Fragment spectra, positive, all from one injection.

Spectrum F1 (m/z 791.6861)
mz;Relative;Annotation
132.102;100;C6H14NO2+
396.347;100;C24H46NO3+
86.096;54;C5H12N+
350.342;3;
419.332;3;
265.253;2;
378.338;2;
394.329;1;
Ion formula C48H91N2O6+; adduct and structure open. Class: Carboxylic acids and derivatives. (p = 0.98). Retention 17.0 min.

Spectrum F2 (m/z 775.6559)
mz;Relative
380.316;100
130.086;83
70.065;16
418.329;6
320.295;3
Unassigned. Retention 17.1 min.

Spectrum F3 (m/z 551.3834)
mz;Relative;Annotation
551.381;100;C32H52N2NaO4+ (precursor)
438.297;11;C26H41NNaO3+
188.069;10;C9H11NNaO2+
313.204;5;C20H27NO2+•
Likely formula C32H52N2O4 ([M+Na]+, ion C32H52N2NaO4+). Class: Carboxylic acids and derivatives. Another ion of the same compound would help confirm this. (p = 0.92). Retention 16.9 min.

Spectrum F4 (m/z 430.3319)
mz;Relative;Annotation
120.080;100;C8H10N+
166.086;74;C9H12NO2+
430.330;10;C27H44NO3+ (precursor)
103.054;3;
131.049;3;
95.085;2;
81.070;2;
384.326;2;
109.101;1;
Likely formula C27H43NO3 ([M+H]+, ion C27H44NO3+). Class: Carboxylic acids and derivatives. (p = 0.99). Retention 16.9 min.

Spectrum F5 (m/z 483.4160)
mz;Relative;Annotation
86.097;100;C5H12N+
352.321;39;C22H42NO2+
324.326;22;C21H42NO+
188.071;8;
116.070;8;C5H10NO2+
69.070;3;
Likely formula C28H54N2O4 ([M+H]+, ion C28H55N2O4+). Class: Carboxylic acids and derivatives. (p = 0.97). Retention 17.1 min.

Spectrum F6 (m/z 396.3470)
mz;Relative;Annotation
132.102;100;C6H14NO2+
86.097;97;C5H12N+
396.347;20;C24H46NO3+ (precursor)
133.105;6;
350.341;6;C23H44NO+ loss of CH2O2
87.100;6;
95.085;5;C7H11+
81.070;4;C6H9+
83.086;3;C6H11+
69.070;3;
378.336;2;
265.253;2;C18H33O+
109.101;2;C8H13+
97.101;2;C7H13+
121.101;2;C9H13+
135.116;2;C10H15+
FA 18:1 amide of leucine, C24H45NO3, [M+H]+ (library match). Class: N-acyl amide. Retention 17.0 min.

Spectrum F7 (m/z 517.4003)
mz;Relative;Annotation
120.081;100;C8H10N+
86.097;29;C5H12N+
386.305;19;C25H40NO2+
352.321;10;C22H42NO2+
358.311;7;C24H40NO+
517.398;3;C31H53N2O4+ (precursor)
Ion formula C31H53N2O4+; adduct and structure open. Class: Carboxylic acids and derivatives. (p = 0.96). Retention 17.3 min.
Ranked candidates for C31H52N2O4 [M+H]+: 9% CCCCCCCCCCCCCCCC(=O)NC(Cc1ccccc1)C(=O)NC(CC(C)C)C(=O)O (in silico); 5% CC(C)CCCCCCCCCCCCC(=O)NC(Cc1ccccc1)C(=O)NC(CC(C)C)C(=O)O (in silico); 4% CCCCCCCCCCCCCCCC(=O)NC(CC(C)C)C(=O)NC(Cc1ccccc1)C(=O)O (in silico); 82% other

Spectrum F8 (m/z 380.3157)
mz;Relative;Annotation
130.086;100;C6H12NO2+
70.065;53;C4H8N+
380.316;44;C23H42NO3+ (precursor)
86.096;5;C5H12N+
320.295;4;
95.086;2;
81.070;2;
348.291;2;
Ion formula C23H42NO3+; adduct and structure open. Class: Carboxylic acids and derivatives. (p = 0.99). Retention 17.0 min.

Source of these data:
Organism or sample type: Pseudoalteromonas
Acquired on: impact II
Sample: extract: Lyophilized; strain: Cnat-2-18; medium: agar
Dataset: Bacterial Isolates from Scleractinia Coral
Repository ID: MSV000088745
